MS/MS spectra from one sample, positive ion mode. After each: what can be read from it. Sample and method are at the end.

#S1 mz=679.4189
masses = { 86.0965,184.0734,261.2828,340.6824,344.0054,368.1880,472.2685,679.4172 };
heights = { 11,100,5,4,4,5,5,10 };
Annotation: Unknown. It comes off at 476 s.

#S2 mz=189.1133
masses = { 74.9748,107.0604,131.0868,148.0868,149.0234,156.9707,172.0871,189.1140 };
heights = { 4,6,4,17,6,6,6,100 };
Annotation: The ion is C10H13N4+. (p = 1.00). It comes off at 483 s.
Annotated peaks: m/z 189.1140 C10H13N4+ precursor | m/z 172.0871 C10H10N3+ (NH3 lost) | m/z 148.0868 C8H10N3+ (C2H3N lost) | m/z 107.0604 C6H7N2+ (C4H6N2 lost)

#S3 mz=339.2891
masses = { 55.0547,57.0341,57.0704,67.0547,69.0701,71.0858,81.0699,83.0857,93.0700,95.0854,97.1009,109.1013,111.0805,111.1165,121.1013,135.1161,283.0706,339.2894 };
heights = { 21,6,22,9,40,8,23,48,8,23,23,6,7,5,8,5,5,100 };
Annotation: Ion C21H39O3+, likely [M+H-H2O]+ of C21H40O4; structure open. Class: Glycerolipids. (p = 0.97). It comes off at 485 s.
Annotated peaks: m/z 339.2894 C21H39O3+ precursor | m/z 135.1161 C10H15+ | m/z 121.1013 C9H13+ | m/z 111.1165 C8H15+ | m/z 111.0805 C7H11O+ | m/z 109.1013 C8H13+ | m/z 97.1009 C7H13+ | m/z 95.0854 C7H11+ | m/z 93.0700 C7H9+ | m/z 83.0857 C6H11+ | m/z 81.0699 C6H9+ | m/z 71.0858 C5H11+ | m/z 69.0701 C5H9+ | m/z 67.0547 C5H7+ | m/z 57.0704 C4H9+ | m/z 57.0341 C3H5O+ | m/z 55.0547 C4H7+

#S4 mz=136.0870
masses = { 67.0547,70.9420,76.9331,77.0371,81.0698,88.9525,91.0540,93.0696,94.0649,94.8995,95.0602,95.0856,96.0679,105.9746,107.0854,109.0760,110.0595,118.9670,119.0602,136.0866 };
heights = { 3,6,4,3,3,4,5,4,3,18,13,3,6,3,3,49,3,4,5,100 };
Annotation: The ion is C7H10N3+. (p = 1.00). It comes off at 488 s.
Annotated peaks: m/z 136.0866 C7H10N3+ precursor | m/z 119.0602 C7H7N2+ (NH3 lost) | m/z 109.0760 C6H9N2+ (HCN lost) | m/z 95.0602 C5H7N2+ (C2H3N lost) | m/z 94.0649 C6H8N+ (CH2N2 lost) | m/z 81.0698 C6H9+ (CHN3 lost) | m/z 67.0547 C5H7+ (C2H3N3 lost)

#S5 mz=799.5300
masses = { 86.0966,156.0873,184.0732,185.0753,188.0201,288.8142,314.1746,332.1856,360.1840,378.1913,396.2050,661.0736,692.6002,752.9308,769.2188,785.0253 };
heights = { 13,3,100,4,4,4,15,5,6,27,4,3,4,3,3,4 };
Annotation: Unknown. It comes off at 498 s.

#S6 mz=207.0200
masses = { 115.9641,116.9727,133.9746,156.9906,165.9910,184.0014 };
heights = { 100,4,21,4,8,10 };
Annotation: Not annotated. It comes off at 508 s.

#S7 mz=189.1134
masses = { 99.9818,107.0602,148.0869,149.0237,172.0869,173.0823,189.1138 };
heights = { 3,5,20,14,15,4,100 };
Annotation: The ion is C10H13N4+. (p = 1.00). It comes off at 513 s.
Annotated peaks: m/z 189.1138 C10H13N4+ precursor | m/z 173.0823 C9H9N4+ (CH4 lost) | m/z 172.0869 C10H10N3+ (NH3 lost) | m/z 148.0869 C8H10N3+ (C2H3N lost) | m/z 107.0602 C6H7N2+ (C4H6N2 lost)

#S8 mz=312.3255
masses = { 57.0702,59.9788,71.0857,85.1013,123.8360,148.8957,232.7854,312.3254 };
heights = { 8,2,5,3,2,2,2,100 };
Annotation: The ion is C20H42NO+. (p = 1.00). It comes off at 525 s.
Annotated peaks: m/z 312.3254 C20H42NO+ precursor | m/z 85.1013 C6H13+ | m/z 71.0857 C5H11+ | m/z 57.0702 C4H9+

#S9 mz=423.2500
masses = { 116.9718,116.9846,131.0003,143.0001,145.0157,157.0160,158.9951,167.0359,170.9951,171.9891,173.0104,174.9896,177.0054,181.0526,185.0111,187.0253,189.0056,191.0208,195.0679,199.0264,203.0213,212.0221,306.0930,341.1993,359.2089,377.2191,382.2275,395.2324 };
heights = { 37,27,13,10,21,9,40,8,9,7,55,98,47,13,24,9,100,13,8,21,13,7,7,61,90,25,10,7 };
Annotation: Unassigned. It comes off at 527 s.

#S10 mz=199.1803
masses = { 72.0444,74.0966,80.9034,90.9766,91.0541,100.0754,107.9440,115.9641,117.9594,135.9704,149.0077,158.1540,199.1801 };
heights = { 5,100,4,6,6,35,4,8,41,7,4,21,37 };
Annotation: Ion C11H23N2O+, likely [M+H]+ of C11H22N2O; structure open. Class: Organic carbonic acids and derivatives. (p = 0.94). It comes off at 538 s.
Candidates for C11H22N2O [M+H]+, with the chance of each: 3-cyclohexyl-1,1-diethylurea, CCN(CC)C(=O)NC1CCCCC1: 38% | not listed: 62%
Annotated peaks: m/z 199.1801 C11H23N2O+ precursor | m/z 158.1540 C9H20NO+ (C2H3N lost) | m/z 100.0754 C5H10NO+ (C6H13N lost) | m/z 91.0541 C7H7+ | m/z 74.0966 C4H12N+ | m/z 72.0444 C3H6NO+

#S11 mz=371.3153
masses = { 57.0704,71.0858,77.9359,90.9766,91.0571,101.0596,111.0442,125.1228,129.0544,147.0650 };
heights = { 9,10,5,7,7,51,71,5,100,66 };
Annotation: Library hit: Di(2-ethylhexyl) adipate; C22H42O4; [M+H]+; CCCCC(CC)COC(=O)CCCCC(=O)OCC(CC)CCCC. (Lipids and lipid-like molecules > Fatty Acyls). It comes off at 539 s.
Annotated peaks: m/z 147.0650 C6H11O4+ | m/z 129.0544 C6H9O3+ | m/z 111.0442 C6H7O2+ | m/z 101.0596 C5H9O2+ | m/z 71.0858 C5H11+ | m/z 57.0704 C4H9+ (piece *CCCC)

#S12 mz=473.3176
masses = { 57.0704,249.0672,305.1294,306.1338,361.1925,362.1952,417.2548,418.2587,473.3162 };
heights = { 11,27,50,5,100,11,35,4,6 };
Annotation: Ion C29H46O3P+, likely [M+H]+ of C29H45O3P; structure open. Class: Benzene and substituted derivatives. (p = 0.94). It comes off at 543 s.
Candidates for C29H45O3P [M+H]+, with the chance of each: CC(C)(C)c1ccc(OP(C)(=O)Oc2ccc(C(C)(C)C)cc2C(C)(C)C)c(C(C)(C)C)c1: 25% | bis(2,4-ditert-butylphenyl) methyl phosphite, COP(Oc1ccc(C(C)(C)C)cc1C(C)(C)C)Oc1ccc(C(C)(C)C)cc1C(C)(C)C: 14% | Cc1cc(C(C)(C)C)c(OP(O)Oc2ccc(C(C)(C)C)cc2C(C)(C)C)c(C(C)(C)C)c1: 11% | not listed: 50%
Annotated peaks: m/z 473.3162 C29H46O3P+ precursor | m/z 417.2548 C25H38O3P+ (C4H8 lost) | m/z 361.1925 C21H30O3P+ | m/z 305.1294 C17H22O3P+ | m/z 249.0672 C13H14O3P+ | m/z 57.0704 C4H9+

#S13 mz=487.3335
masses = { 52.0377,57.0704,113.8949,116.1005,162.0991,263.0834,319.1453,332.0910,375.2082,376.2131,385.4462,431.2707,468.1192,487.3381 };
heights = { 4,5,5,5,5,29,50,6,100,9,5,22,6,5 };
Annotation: Ion C30H48O3P+, likely [M+H]+ of C30H47O3P; structure open. Class: Benzene and substituted derivatives. (p = 0.97). It comes off at 554 s.
Candidates for C30H47O3P [M+H]+, with the chance of each: CCP(=O)(Oc1ccc(C(C)(C)C)cc1C(C)(C)C)Oc1ccc(C(C)(C)C)cc1C(C)(C)C (in silico): 8% | bis(2,4-ditert-butyl-6-methylphenyl) hydrogen phosphite, Cc1cc(C(C)(C)C)cc(C(C)(C)C)c1OP(O)Oc1c(C)cc(C(C)(C)C)cc1C(C)(C)C: 6% | bis(2,4-ditert-butylphenyl) ethyl phosphite, CCOP(Oc1ccc(C(C)(C)C)cc1C(C)(C)C)Oc1ccc(C(C)(C)C)cc1C(C)(C)C: 4% | bis(2,6-ditert-butyl-4-methylphenyl) hydrogen phosphite, Cc1cc(C(C)(C)C)c(OP(O)Oc2c(C(C)(C)C)cc(C)cc2C(C)(C)C)c(C(C)(C)C)c1: 4% | not listed: 78%
Annotated peaks: m/z 487.3381 C30H48O3P+ precursor | m/z 431.2707 C26H40O3P+ (C4H8 lost) | m/z 375.2082 C22H32O3P+ | m/z 319.1453 C18H24O3P+ | m/z 263.0834 C14H16O3P+ | m/z 57.0704 C4H9+

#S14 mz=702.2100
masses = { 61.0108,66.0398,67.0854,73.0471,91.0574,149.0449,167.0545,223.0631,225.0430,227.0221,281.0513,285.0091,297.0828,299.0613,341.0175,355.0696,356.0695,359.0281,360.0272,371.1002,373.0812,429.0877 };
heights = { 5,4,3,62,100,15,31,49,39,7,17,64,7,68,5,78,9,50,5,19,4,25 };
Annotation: No annotation. It comes off at 555 s.

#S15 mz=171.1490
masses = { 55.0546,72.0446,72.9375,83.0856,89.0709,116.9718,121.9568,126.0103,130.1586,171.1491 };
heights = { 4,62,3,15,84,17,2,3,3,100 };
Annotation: Ion C9H19N2O+, likely [M+H]+ of C9H18N2O; structure open. (p = 0.94). It comes off at 557 s.
Candidates for C9H18N2O [M+H]+, with the chance of each: 3-Cyclohexyl-1,1-dimethylurea, CN(C)C(=O)NC1CCCCC1: 26% | not listed: 74%
Annotated peaks: m/z 171.1491 C9H19N2O+ precursor | m/z 89.0709 C3H9N2O+ (C6H10 lost) | m/z 83.0856 C6H11+ (C3H8N2O lost) | m/z 72.0446 C3H6NO+ (C6H13N lost) | m/z 55.0546 C4H7+

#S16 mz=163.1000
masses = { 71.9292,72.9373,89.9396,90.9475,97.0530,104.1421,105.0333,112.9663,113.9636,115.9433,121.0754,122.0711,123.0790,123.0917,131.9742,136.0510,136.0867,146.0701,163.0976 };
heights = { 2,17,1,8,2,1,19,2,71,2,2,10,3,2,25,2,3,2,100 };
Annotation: Unknown. It comes off at 559 s.

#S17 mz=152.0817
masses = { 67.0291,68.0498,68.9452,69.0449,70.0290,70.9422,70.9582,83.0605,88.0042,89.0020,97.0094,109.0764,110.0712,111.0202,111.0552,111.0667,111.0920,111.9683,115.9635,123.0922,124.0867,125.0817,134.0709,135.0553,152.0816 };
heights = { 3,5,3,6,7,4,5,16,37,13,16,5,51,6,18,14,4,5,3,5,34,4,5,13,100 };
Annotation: The ion is C7H10N3O+. (p = 1.00). It comes off at 563 s.
Annotated peaks: m/z 152.0816 C7H10N3O+ precursor | m/z 135.0553 C7H7N2O+ (NH3 lost) | m/z 134.0709 C7H8N3+ (H2O lost) | m/z 124.0867 C6H10N3+ (CO lost) | m/z 111.0552 C5H7N2O+ (C2H3N lost) | m/z 110.0712 C5H8N3+ (C2H2O lost) | m/z 109.0764 C6H9N2+ (HNCO lost) | m/z 83.0605 C4H7N2+ (C3H3NO lost) | m/z 70.0290 C3H4NO+ (C4H6N2 lost) | m/z 69.0449 C3H5N2+ (C4H5NO lost) | m/z 68.0498 C4H6N+ (C3H4N2O lost) | m/z 67.0291 C3H3N2+ (C4H7NO lost)

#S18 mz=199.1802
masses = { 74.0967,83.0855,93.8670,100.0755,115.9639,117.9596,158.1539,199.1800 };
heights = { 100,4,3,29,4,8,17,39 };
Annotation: Ion C11H23N2O+, likely [M+H]+ of C11H22N2O; structure open. Class: Organic carbonic acids and derivatives. (p = 0.98). It comes off at 568 s.
Candidates for C11H22N2O [M+H]+, with the chance of each: 3-cyclohexyl-1,1-diethylurea, CCN(CC)C(=O)NC1CCCCC1: 35% | not listed: 65%
Annotated peaks: m/z 199.1800 C11H23N2O+ precursor | m/z 158.1539 C9H20NO+ (C2H3N lost) | m/z 100.0755 C5H10NO+ (C6H13N lost) | m/z 74.0967 C4H12N+

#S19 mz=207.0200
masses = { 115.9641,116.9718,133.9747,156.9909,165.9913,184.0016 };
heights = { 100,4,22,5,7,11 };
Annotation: No annotation. It comes off at 582 s.

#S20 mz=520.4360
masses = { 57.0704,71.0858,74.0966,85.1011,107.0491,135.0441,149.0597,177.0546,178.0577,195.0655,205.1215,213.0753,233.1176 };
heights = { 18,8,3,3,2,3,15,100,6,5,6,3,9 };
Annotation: Ion C32H58NO4+, likely [M+NH4]+ of C32H54O4; structure open. (p = 0.98). It comes off at 601 s.
Annotated peaks: m/z 233.1176 C14H17O3+ | m/z 205.1215 C13H17O2+ | m/z 195.0655 C10H11O4+ | m/z 177.0546 C10H9O3+ | m/z 149.0597 C9H9O2+ | m/z 71.0858 C5H11+ | m/z 57.0704 C4H9+

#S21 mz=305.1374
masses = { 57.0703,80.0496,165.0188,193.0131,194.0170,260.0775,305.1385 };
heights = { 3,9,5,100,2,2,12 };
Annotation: Unassigned. It comes off at 606 s.

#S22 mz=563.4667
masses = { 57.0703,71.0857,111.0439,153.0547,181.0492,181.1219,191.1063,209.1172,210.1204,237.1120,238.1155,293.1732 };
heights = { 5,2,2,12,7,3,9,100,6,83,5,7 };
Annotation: The ion is C35H63O5+. (p = 0.98). It comes off at 617 s.
Annotated peaks: m/z 237.1120 C13H17O4+ | m/z 209.1172 C12H17O3+ | m/z 191.1063 C12H15O2+ | m/z 181.0492 C9H9O4+ | m/z 153.0547 C8H9O3+ | m/z 57.0703 C4H9+

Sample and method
Source: Mus musculus
Acquired on: Q Exactive
Preparation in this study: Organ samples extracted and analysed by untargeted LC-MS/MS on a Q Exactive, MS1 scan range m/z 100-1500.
Material: lung
Sex: female
Title: ABX 3D Mouse Plates 22-28
MassIVE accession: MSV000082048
